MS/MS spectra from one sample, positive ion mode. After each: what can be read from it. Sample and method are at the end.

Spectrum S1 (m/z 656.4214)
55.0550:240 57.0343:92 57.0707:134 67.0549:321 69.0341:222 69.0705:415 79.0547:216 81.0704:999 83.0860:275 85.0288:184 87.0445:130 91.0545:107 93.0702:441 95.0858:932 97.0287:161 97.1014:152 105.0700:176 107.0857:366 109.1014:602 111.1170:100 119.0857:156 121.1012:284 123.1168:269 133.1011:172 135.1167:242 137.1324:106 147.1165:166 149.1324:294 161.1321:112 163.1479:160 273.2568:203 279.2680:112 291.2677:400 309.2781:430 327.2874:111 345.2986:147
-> Ion C31H62NO13+, likely [M+NH4]+ of C31H58O13; structure open. CE 27.5.
Annotated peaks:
  m/z 309.2781 C20H37O2+
  m/z 291.2677 C20H35O+
  m/z 279.2680 C19H35O+
  m/z 163.1479 C12H19+
  m/z 161.1321 C12H17+
  m/z 149.1324 C11H17+
  m/z 147.1165 C11H15+
  m/z 137.1324 C10H17+
  m/z 135.1167 C10H15+
  m/z 133.1011 C10H13+
  m/z 123.1168 C9H15+
  m/z 121.1012 C9H13+
  m/z 119.0857 C9H11+
  m/z 111.1170 C8H15+
  m/z 109.1014 C8H13+
  m/z 107.0857 C8H11+
  m/z 105.0700 C8H9+
  m/z 97.1014 C7H13+
  m/z 97.0287 C5H5O2+
  m/z 95.0858 C7H11+
  m/z 93.0702 C7H9+
  m/z 91.0545 C7H7+
  m/z 87.0445 C4H7O2+
  m/z 85.0288 C4H5O2+
  m/z 83.0860 C6H11+
  m/z 81.0704 C6H9+
  m/z 79.0547 C6H7+
  m/z 69.0705 C5H9+
  m/z 69.0341 C4H5O+
  m/z 67.0549 C5H7+
  m/z 57.0707 C4H9+
  m/z 57.0343 C3H5O+
  m/z 55.0550 C4H7+

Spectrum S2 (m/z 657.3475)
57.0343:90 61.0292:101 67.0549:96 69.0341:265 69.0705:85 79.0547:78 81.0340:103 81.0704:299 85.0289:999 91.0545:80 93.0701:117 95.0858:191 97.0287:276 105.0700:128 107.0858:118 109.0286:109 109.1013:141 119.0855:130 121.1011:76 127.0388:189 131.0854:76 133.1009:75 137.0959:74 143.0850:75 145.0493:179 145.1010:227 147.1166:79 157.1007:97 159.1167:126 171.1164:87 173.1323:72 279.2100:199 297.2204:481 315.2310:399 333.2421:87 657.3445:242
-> Ion formula C33H53O13+; adduct and structure open. CE 27.5.
Annotated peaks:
  m/z 657.3445 precursor
  m/z 333.2421 C21H33O3+
  m/z 315.2310 C21H31O2+
  m/z 279.2100 C21H27+
  m/z 173.1323 C13H17+
  m/z 171.1164 C13H15+
  m/z 159.1167 C12H15+
  m/z 157.1007 C12H13+
  m/z 147.1166 C11H15+
  m/z 145.1010 C11H13+
  m/z 145.0493 C6H9O4+
  m/z 143.0850 C11H11+
  m/z 137.0959 C9H13O+
  m/z 133.1009 C10H13+
  m/z 131.0854 C10H11+
  m/z 127.0388 C6H7O3+
  m/z 121.1011 C9H13+
  m/z 119.0855 C9H11+
  m/z 109.1013 C8H13+
  m/z 109.0286 C6H5O2+
  m/z 107.0858 C8H11+
  m/z 105.0700 C8H9+
  m/z 97.0287 C5H5O2+
  m/z 95.0858 C7H11+
  m/z 93.0701 C7H9+
  m/z 91.0545 C7H7+
  m/z 85.0289 C4H5O2+
  m/z 81.0704 C6H9+
  m/z 81.0340 C5H5O+
  m/z 79.0547 C6H7+
  m/z 69.0705 C5H9+
  m/z 69.0341 C4H5O+
  m/z 67.0549 C5H7+
  m/z 61.0292 C2H5O2+
  m/z 57.0343 C3H5O+

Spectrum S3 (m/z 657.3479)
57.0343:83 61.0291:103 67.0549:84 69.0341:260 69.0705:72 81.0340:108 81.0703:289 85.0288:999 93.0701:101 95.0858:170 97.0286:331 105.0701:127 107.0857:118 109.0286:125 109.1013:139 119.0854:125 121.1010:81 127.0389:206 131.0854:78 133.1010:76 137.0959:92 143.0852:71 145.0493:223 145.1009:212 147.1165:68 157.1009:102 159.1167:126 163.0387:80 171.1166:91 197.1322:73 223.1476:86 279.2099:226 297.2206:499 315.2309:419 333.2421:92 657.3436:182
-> Ion formula C33H53O13+; adduct and structure open. Class: Steroids and steroid derivatives. CE 27.5.
Annotated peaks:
  m/z 657.3436 precursor
  m/z 333.2421 C21H33O3+
  m/z 297.2206 C21H29O+
  m/z 223.1476 C17H19+
  m/z 197.1322 C15H17+
  m/z 171.1166 C13H15+
  m/z 163.0387 C9H7O3+
  m/z 159.1167 C12H15+
  m/z 157.1009 C12H13+
  m/z 147.1165 C11H15+
  m/z 145.1009 C11H13+
  m/z 145.0493 C6H9O4+
  m/z 143.0852 C11H11+
  m/z 137.0959 C9H13O+
  m/z 133.1010 C10H13+
  m/z 131.0854 C10H11+
  m/z 127.0389 C6H7O3+
  m/z 121.1010 C9H13+
  m/z 119.0854 C9H11+
  m/z 109.1013 C8H13+
  m/z 109.0286 C6H5O2+
  m/z 107.0857 C8H11+
  m/z 105.0701 C8H9+
  m/z 97.0286 C5H5O2+
  m/z 95.0858 C7H11+
  m/z 93.0701 C7H9+
  m/z 85.0288 C4H5O2+
  m/z 81.0703 C6H9+
  m/z 81.0340 C5H5O+
  m/z 69.0705 C5H9+
  m/z 69.0341 C4H5O+
  m/z 67.0549 C5H7+
  m/z 61.0291 C2H5O2+
  m/z 57.0343 C3H5O+

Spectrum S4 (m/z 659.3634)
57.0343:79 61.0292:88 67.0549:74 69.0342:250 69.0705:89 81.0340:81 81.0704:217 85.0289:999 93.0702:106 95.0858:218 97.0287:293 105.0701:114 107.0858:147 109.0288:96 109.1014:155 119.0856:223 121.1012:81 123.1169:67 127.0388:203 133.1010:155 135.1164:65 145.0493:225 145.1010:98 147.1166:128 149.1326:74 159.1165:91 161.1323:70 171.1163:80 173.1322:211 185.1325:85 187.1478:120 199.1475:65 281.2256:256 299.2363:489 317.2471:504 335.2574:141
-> Ion formula C33H55O13+; adduct and structure open. CE 27.5.
Annotated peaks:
  m/z 335.2574 C21H35O3+
  m/z 317.2471 C21H33O2+
  m/z 299.2363 C21H31O+
  m/z 281.2256 C21H29+
  m/z 199.1475 C15H19+
  m/z 187.1478 C14H19+
  m/z 185.1325 C14H17+
  m/z 173.1322 C13H17+
  m/z 171.1163 C13H15+
  m/z 161.1323 C12H17+
  m/z 159.1165 C12H15+
  m/z 149.1326 C11H17+
  m/z 147.1166 C11H15+
  m/z 145.1010 C11H13+
  m/z 145.0493 C6H9O4+
  m/z 135.1164 C10H15+
  m/z 133.1010 C10H13+
  m/z 127.0388 C6H7O3+
  m/z 123.1169 C9H15+
  m/z 121.1012 C9H13+
  m/z 119.0856 C9H11+
  m/z 109.1014 C8H13+
  m/z 109.0288 C6H5O2+
  m/z 107.0858 C8H11+
  m/z 105.0701 C8H9+
  m/z 97.0287 C5H5O2+
  m/z 95.0858 C7H11+
  m/z 93.0702 C7H9+
  m/z 85.0289 C4H5O2+
  m/z 81.0704 C6H9+
  m/z 81.0340 C5H5O+
  m/z 69.0705 C5H9+
  m/z 69.0342 C4H5O+
  m/z 67.0549 C5H7+
  m/z 61.0292 C2H5O2+
  m/z 57.0343 C3H5O+

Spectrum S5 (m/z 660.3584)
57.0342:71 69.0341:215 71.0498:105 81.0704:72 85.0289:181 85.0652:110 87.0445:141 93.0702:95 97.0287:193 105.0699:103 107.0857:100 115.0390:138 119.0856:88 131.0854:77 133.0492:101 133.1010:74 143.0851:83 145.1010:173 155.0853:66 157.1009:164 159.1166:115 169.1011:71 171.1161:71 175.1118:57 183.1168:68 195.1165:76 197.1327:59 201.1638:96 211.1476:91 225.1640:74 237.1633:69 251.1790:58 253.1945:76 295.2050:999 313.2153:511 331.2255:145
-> Ion C32H54NO13+, likely [M+NH4]+ of C32H50O13; structure open. CE 27.5.
Annotated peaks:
  m/z 295.2050 C21H27O+
  m/z 253.1945 C19H25+
  m/z 251.1790 C19H23+
  m/z 237.1633 C18H21+
  m/z 225.1640 C17H21+
  m/z 211.1476 C16H19+
  m/z 201.1638 C15H21+
  m/z 197.1327 C15H17+
  m/z 195.1165 C15H15+
  m/z 183.1168 C14H15+
  m/z 175.1118 C12H15O+
  m/z 171.1161 C13H15+
  m/z 169.1011 C13H13+
  m/z 159.1166 C12H15+
  m/z 157.1009 C12H13+
  m/z 155.0853 C12H11+
  m/z 145.1010 C11H13+
  m/z 143.0851 C11H11+
  m/z 133.1010 C10H13+
  m/z 133.0492 C5H9O4+
  m/z 131.0854 C10H11+
  m/z 119.0856 C9H11+
  m/z 115.0390 C5H7O3+
  m/z 107.0857 C8H11+
  m/z 105.0699 C8H9+
  m/z 97.0287 C5H5O2+
  m/z 93.0702 C7H9+
  m/z 87.0445 C4H7O2+
  m/z 85.0652 C5H9O+
  m/z 85.0289 C4H5O2+
  m/z 81.0704 C6H9+
  m/z 71.0498 C4H7O+
  m/z 69.0341 C4H5O+
  m/z 57.0342 C3H5O+

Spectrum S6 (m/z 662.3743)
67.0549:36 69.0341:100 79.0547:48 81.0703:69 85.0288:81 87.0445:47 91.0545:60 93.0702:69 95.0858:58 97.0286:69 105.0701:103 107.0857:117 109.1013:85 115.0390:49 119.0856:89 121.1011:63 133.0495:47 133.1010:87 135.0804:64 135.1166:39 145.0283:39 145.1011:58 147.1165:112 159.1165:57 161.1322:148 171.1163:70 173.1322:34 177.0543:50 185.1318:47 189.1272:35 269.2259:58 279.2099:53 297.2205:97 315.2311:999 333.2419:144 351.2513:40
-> Ion C32H56NO13+, likely [M+NH4]+ of C32H52O13; structure open. CE 27.5.
Annotated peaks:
  m/z 333.2419 C21H33O3+
  m/z 315.2311 C21H31O2+
  m/z 269.2259 C20H29+
  m/z 185.1318 C14H17+
  m/z 177.0543 C10H9O3+
  m/z 171.1163 C13H15+
  m/z 161.1322 C12H17+
  m/z 159.1165 C12H15+
  m/z 147.1165 C11H15+
  m/z 145.1011 C11H13+
  m/z 135.0804 C9H11O+
  m/z 133.1010 C10H13+
  m/z 133.0495 C5H9O4+
  m/z 121.1011 C9H13+
  m/z 119.0856 C9H11+
  m/z 115.0390 C5H7O3+
  m/z 109.1013 C8H13+
  m/z 107.0857 C8H11+
  m/z 105.0701 C8H9+
  m/z 97.0286 C5H5O2+
  m/z 95.0858 C7H11+
  m/z 93.0702 C7H9+
  m/z 91.0545 C7H7+
  m/z 87.0445 C4H7O2+
  m/z 85.0288 C4H5O2+
  m/z 81.0703 C6H9+
  m/z 79.0547 C6H7+
  m/z 69.0341 C4H5O+

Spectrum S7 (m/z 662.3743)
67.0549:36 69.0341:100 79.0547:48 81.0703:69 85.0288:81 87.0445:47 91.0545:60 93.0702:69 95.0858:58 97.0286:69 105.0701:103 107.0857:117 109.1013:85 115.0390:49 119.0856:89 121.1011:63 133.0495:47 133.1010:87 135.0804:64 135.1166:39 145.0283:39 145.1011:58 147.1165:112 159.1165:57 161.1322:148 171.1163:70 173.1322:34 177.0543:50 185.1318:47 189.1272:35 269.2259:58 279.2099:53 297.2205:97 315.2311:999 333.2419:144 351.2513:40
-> Ion C32H56NO13+, likely [M+NH4]+ of C32H52O13; structure open. CE 27.5.
Annotated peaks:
  m/z 333.2419 C21H33O3+
  m/z 315.2311 C21H31O2+
  m/z 269.2259 C20H29+
  m/z 185.1318 C14H17+
  m/z 177.0543 C10H9O3+
  m/z 171.1163 C13H15+
  m/z 161.1322 C12H17+
  m/z 159.1165 C12H15+
  m/z 147.1165 C11H15+
  m/z 145.1011 C11H13+
  m/z 135.0804 C9H11O+
  m/z 133.1010 C10H13+
  m/z 133.0495 C5H9O4+
  m/z 121.1011 C9H13+
  m/z 119.0856 C9H11+
  m/z 115.0390 C5H7O3+
  m/z 109.1013 C8H13+
  m/z 107.0857 C8H11+
  m/z 105.0701 C8H9+
  m/z 97.0286 C5H5O2+
  m/z 95.0858 C7H11+
  m/z 93.0702 C7H9+
  m/z 91.0545 C7H7+
  m/z 87.0445 C4H7O2+
  m/z 85.0288 C4H5O2+
  m/z 81.0703 C6H9+
  m/z 79.0547 C6H7+
  m/z 69.0341 C4H5O+

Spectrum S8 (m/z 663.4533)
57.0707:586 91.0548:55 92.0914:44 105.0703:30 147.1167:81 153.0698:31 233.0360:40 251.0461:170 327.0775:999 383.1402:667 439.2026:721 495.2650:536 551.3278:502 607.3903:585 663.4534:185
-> No annotation. CE 27.5.

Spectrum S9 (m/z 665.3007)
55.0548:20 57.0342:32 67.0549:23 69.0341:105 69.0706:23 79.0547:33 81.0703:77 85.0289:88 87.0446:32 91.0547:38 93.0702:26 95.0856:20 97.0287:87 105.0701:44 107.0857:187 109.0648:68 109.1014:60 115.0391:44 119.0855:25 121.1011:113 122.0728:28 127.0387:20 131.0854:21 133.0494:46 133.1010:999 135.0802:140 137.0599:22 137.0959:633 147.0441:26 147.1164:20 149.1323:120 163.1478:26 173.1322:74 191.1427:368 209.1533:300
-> Ion formula C30H49O16+; adduct and structure open. CE 27.5.
Annotated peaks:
  m/z 209.1533 C13H21O2+
  m/z 191.1427 C13H19O+
  m/z 173.1322 C13H17+
  m/z 149.1323 C11H17+
  m/z 137.0959 C9H13O+
  m/z 135.0802 C9H11O+
  m/z 133.1010 C10H13+
  m/z 133.0494 C5H9O4+
  m/z 121.1011 C9H13+
  m/z 115.0391 C5H7O3+
  m/z 109.1014 C8H13+
  m/z 109.0648 C7H9O+
  m/z 107.0857 C8H11+
  m/z 105.0701 C8H9+
  m/z 97.0287 C5H5O2+
  m/z 85.0289 C4H5O2+
  m/z 81.0703 C6H9+
  m/z 69.0341 C4H5O+

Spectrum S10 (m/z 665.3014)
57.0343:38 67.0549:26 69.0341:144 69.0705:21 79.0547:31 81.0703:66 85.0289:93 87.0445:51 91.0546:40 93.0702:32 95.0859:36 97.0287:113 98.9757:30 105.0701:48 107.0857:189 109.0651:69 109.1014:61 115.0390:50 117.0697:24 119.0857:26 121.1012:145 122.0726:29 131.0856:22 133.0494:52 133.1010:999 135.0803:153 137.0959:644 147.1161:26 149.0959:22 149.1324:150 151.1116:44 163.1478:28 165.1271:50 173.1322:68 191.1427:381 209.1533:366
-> Ion formula C30H49O16+; adduct and structure open. Class: Fatty Acyls. CE 27.5.
Annotated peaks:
  m/z 209.1533 C13H21O2+
  m/z 191.1427 C13H19O+
  m/z 173.1322 C13H17+
  m/z 165.1271 C11H17O+
  m/z 151.1116 C10H15O+
  m/z 149.1324 C11H17+
  m/z 137.0959 C9H13O+
  m/z 135.0803 C9H11O+
  m/z 133.1010 C10H13+
  m/z 133.0494 C5H9O4+
  m/z 121.1012 C9H13+
  m/z 115.0390 C5H7O3+
  m/z 109.1014 C8H13+
  m/z 109.0651 C7H9O+
  m/z 107.0857 C8H11+
  m/z 105.0701 C8H9+
  m/z 97.0287 C5H5O2+
  m/z 91.0546 C7H7+
  m/z 87.0445 C4H7O2+
  m/z 85.0289 C4H5O2+
  m/z 81.0703 C6H9+
  m/z 69.0341 C4H5O+

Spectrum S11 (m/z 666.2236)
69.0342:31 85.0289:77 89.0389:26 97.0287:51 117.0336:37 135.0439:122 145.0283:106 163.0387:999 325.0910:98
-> Ion C27H40NO18+, likely [M+NH4]+ of C27H36O18; structure open. CE 27.5.
Annotated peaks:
  m/z 325.0910 C15H17O8+
  m/z 163.0387 C9H7O3+
  m/z 145.0283 C9H5O2+
  m/z 135.0439 C8H7O2+
  m/z 97.0287 C5H5O2+
  m/z 85.0289 C4H5O2+

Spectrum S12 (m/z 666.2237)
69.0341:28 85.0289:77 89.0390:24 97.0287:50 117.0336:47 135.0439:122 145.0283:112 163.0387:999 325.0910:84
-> Ion C27H40NO18+, likely [M+NH4]+ of C27H36O18; structure open. CE 27.5.
Annotated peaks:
  m/z 325.0910 C15H17O8+
  m/z 163.0387 C9H7O3+
  m/z 145.0283 C9H5O2+
  m/z 135.0439 C8H7O2+
  m/z 117.0336 C8H5O+
  m/z 97.0287 C5H5O2+
  m/z 85.0289 C4H5O2+

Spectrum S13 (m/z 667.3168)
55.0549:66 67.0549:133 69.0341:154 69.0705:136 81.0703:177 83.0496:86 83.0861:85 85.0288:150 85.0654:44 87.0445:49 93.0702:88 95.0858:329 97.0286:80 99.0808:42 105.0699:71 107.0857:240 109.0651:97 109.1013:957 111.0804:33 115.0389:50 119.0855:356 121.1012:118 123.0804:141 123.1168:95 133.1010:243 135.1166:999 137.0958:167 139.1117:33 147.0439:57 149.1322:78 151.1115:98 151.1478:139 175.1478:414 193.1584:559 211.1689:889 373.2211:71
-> Ion C30H51O16+, likely [M+H]+ of C30H50O16; structure open. CE 27.5.
Annotated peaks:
  m/z 373.2211 C19H33O7+
  m/z 211.1689 C13H23O2+
  m/z 193.1584 C13H21O+
  m/z 175.1478 C13H19+
  m/z 151.1478 C11H19+
  m/z 151.1115 C10H15O+
  m/z 149.1322 C11H17+
  m/z 147.0439 C9H7O2+
  m/z 137.0958 C9H13O+
  m/z 135.1166 C10H15+
  m/z 133.1010 C10H13+
  m/z 123.1168 C9H15+
  m/z 123.0804 C8H11O+
  m/z 121.1012 C9H13+
  m/z 119.0855 C9H11+
  m/z 115.0389 C5H7O3+
  m/z 109.1013 C8H13+
  m/z 109.0651 C7H9O+
  m/z 107.0857 C8H11+
  m/z 105.0699 C8H9+
  m/z 99.0808 C6H11O+
  m/z 97.0286 C5H5O2+
  m/z 95.0858 C7H11+
  m/z 93.0702 C7H9+
  m/z 87.0445 C4H7O2+
  m/z 85.0654 C5H9O+
  m/z 85.0288 C4H5O2+
  m/z 83.0861 C6H11+
  m/z 83.0496 C5H7O+
  m/z 81.0703 C6H9+
  m/z 69.0705 C5H9+
  m/z 69.0341 C4H5O+
  m/z 67.0549 C5H7+
  m/z 55.0549 C4H7+

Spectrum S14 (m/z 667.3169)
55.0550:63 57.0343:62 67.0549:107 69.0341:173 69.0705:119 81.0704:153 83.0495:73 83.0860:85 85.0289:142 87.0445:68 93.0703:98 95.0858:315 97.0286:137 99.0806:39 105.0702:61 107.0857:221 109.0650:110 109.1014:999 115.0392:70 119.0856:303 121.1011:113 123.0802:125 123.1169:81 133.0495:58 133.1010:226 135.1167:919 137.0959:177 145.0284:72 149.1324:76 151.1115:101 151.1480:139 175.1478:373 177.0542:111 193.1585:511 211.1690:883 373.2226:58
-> Ion C30H51O16+, likely [M+H]+ of C30H50O16; structure open. CE 27.5.
Annotated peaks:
  m/z 373.2226 C19H33O7+
  m/z 211.1690 C13H23O2+
  m/z 193.1585 C13H21O+
  m/z 177.0542 C10H9O3+
  m/z 175.1478 C13H19+
  m/z 151.1480 C11H19+
  m/z 151.1115 C10H15O+
  m/z 149.1324 C11H17+
  m/z 145.0284 C9H5O2+
  m/z 137.0959 C9H13O+
  m/z 135.1167 C10H15+
  m/z 133.1010 C10H13+
  m/z 133.0495 C5H9O4+
  m/z 123.1169 C9H15+
  m/z 123.0802 C8H11O+
  m/z 121.1011 C9H13+
  m/z 119.0856 C9H11+
  m/z 115.0392 C5H7O3+
  m/z 109.1014 C8H13+
  m/z 109.0650 C7H9O+
  m/z 107.0857 C8H11+
  m/z 105.0702 C8H9+
  m/z 97.0286 C5H5O2+
  m/z 95.0858 C7H11+
  m/z 93.0703 C7H9+
  m/z 87.0445 C4H7O2+
  m/z 85.0289 C4H5O2+
  m/z 83.0860 C6H11+
  m/z 83.0495 C5H7O+
  m/z 81.0704 C6H9+
  m/z 69.0705 C5H9+
  m/z 69.0341 C4H5O+
  m/z 67.0549 C5H7+
  m/z 57.0343 C3H5O+
  m/z 55.0550 C4H7+

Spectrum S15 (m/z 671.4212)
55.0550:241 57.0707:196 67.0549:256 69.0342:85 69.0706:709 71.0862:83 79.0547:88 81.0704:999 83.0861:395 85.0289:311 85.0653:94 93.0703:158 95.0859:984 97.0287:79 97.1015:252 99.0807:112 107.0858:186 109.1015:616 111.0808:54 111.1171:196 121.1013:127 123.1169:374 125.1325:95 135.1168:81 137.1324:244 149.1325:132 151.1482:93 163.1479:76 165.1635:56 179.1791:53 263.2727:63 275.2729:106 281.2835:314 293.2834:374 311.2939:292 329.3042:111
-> Ion formula C32H63O14+; adduct and structure open. CE 27.5.
Annotated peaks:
  m/z 329.3042 C20H41O3+
  m/z 311.2939 C20H39O2+
  m/z 293.2834 C20H37O+
  m/z 281.2835 C19H37O+
  m/z 275.2729 C20H35+
  m/z 263.2727 C19H35+
  m/z 179.1791 C13H23+
  m/z 165.1635 C12H21+
  m/z 163.1479 C12H19+
  m/z 151.1482 C11H19+
  m/z 149.1325 C11H17+
  m/z 137.1324 C10H17+
  m/z 135.1168 C10H15+
  m/z 125.1325 C9H17+
  m/z 123.1169 C9H15+
  m/z 121.1013 C9H13+
  m/z 111.1171 C8H15+
  m/z 111.0808 C7H11O+
  m/z 109.1015 C8H13+
  m/z 107.0858 C8H11+
  m/z 99.0807 C6H11O+
  m/z 97.1015 C7H13+
  m/z 97.0287 C5H5O2+
  m/z 95.0859 C7H11+
  m/z 93.0703 C7H9+
  m/z 85.0653 C5H9O+
  m/z 85.0289 C4H5O2+
  m/z 83.0861 C6H11+
  m/z 81.0704 C6H9+
  m/z 79.0547 C6H7+
  m/z 71.0862 C5H11+
  m/z 69.0706 C5H9+
  m/z 69.0342 C4H5O+
  m/z 67.0549 C5H7+
  m/z 57.0707 C4H9+
  m/z 55.0550 C4H7+

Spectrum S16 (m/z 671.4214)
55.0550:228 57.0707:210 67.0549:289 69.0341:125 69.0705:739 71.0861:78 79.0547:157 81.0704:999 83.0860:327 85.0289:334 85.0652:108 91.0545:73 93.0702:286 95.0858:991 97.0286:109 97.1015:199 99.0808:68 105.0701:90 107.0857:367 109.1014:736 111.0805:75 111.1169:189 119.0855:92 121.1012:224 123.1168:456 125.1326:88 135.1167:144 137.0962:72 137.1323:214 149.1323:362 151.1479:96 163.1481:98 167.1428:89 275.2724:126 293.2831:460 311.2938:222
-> Ion formula C32H63O14+; adduct and structure open. CE 27.5.
Annotated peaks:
  m/z 311.2938 C20H39O2+
  m/z 293.2831 C20H37O+
  m/z 167.1428 C11H19O+
  m/z 163.1481 C12H19+
  m/z 151.1479 C11H19+
  m/z 149.1323 C11H17+
  m/z 137.1323 C10H17+
  m/z 137.0962 C9H13O+
  m/z 135.1167 C10H15+
  m/z 125.1326 C9H17+
  m/z 123.1168 C9H15+
  m/z 121.1012 C9H13+
  m/z 119.0855 C9H11+
  m/z 111.1169 C8H15+
  m/z 111.0805 C7H11O+
  m/z 109.1014 C8H13+
  m/z 107.0857 C8H11+
  m/z 105.0701 C8H9+
  m/z 99.0808 C6H11O+
  m/z 97.1015 C7H13+
  m/z 97.0286 C5H5O2+
  m/z 95.0858 C7H11+
  m/z 93.0702 C7H9+
  m/z 91.0545 C7H7+
  m/z 85.0652 C5H9O+
  m/z 85.0289 C4H5O2+
  m/z 83.0860 C6H11+
  m/z 81.0704 C6H9+
  m/z 79.0547 C6H7+
  m/z 71.0861 C5H11+
  m/z 69.0705 C5H9+
  m/z 69.0341 C4H5O+
  m/z 67.0549 C5H7+
  m/z 57.0707 C4H9+
  m/z 55.0550 C4H7+

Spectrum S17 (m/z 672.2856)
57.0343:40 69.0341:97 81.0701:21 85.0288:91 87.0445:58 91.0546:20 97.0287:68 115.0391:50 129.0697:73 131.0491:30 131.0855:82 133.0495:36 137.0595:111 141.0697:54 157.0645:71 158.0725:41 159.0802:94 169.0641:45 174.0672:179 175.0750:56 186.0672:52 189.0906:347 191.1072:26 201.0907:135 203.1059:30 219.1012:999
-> Ion C31H46NO15+, likely [M+NH4]+ of C31H42O15; structure open. CE 27.5.
Structure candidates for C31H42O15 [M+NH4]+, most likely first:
  0.06 COc1cc(C2c3cc(O)c(OC)cc3CC(CO)C2COC2OC(CO)C(O)C(O)C2OC2OCC(O)(CO)C2O)ccc1O
  0.05 COc1cc(C2c3cc(O)c(OC)cc3CC(CO)C2COC2OC(COC3OCC(O)(CO)C3O)C(O)C(O)C2O)ccc1O (in silico)
  0.89 not listed
Annotated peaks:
  m/z 219.1012 C13H15O3+
  m/z 201.0907 C13H13O2+
  m/z 189.0906 C12H13O2+
  m/z 175.0750 C11H11O2+
  m/z 174.0672 C11H10O2+•
  m/z 169.0641 C12H9O+
  m/z 159.0802 C11H11O+
  m/z 157.0645 C11H9O+
  m/z 141.0697 C11H9+
  m/z 137.0595 C8H9O2+
  m/z 131.0855 C10H11+
  m/z 129.0697 C10H9+
  m/z 115.0391 C5H7O3+
  m/z 97.0287 C5H5O2+
  m/z 87.0445 C4H7O2+
  m/z 85.0288 C4H5O2+
  m/z 69.0341 C4H5O+
  m/z 57.0343 C3H5O+

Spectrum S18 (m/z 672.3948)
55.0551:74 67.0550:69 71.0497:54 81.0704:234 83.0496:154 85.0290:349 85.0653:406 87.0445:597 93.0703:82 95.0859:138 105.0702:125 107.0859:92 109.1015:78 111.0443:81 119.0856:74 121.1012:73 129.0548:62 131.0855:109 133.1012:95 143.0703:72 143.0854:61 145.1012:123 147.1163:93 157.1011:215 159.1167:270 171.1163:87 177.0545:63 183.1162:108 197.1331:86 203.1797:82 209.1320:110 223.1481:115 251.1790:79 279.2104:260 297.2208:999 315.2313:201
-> Ion C34H58NO12+, likely [M+NH4]+ of C34H54O12; structure open. CE 27.5.
Annotated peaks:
  m/z 315.2313 C21H31O2+
  m/z 297.2208 C21H29O+
  m/z 279.2104 C21H27+
  m/z 251.1790 C19H23+
  m/z 223.1481 C17H19+
  m/z 209.1320 C16H17+
  m/z 203.1797 C15H23+
  m/z 197.1331 C15H17+
  m/z 183.1162 C14H15+
  m/z 177.0545 C10H9O3+
  m/z 171.1163 C13H15+
  m/z 159.1167 C12H15+
  m/z 157.1011 C12H13+
  m/z 147.1163 C11H15+
  m/z 145.1012 C11H13+
  m/z 143.0854 C11H11+
  m/z 143.0703 C7H11O3+
  m/z 133.1012 C10H13+
  m/z 131.0855 C10H11+
  m/z 129.0548 C6H9O3+
  m/z 121.1012 C9H13+
  m/z 119.0856 C9H11+
  m/z 111.0443 C6H7O2+
  m/z 109.1015 C8H13+
  m/z 107.0859 C8H11+
  m/z 105.0702 C8H9+
  m/z 95.0859 C7H11+
  m/z 93.0703 C7H9+
  m/z 87.0445 C4H7O2+
  m/z 85.0653 C5H9O+
  m/z 85.0290 C4H5O2+
  m/z 83.0496 C5H7O+
  m/z 81.0704 C6H9+
  m/z 71.0497 C4H7O+
  m/z 67.0550 C5H7+
  m/z 55.0551 C4H7+

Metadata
Study organism: Crataegus pinnatifida
Acquired on: Q Exactive
Data set: Reference metabolome of Crataegus pinnatifida, several tissues, redundant spectra removed
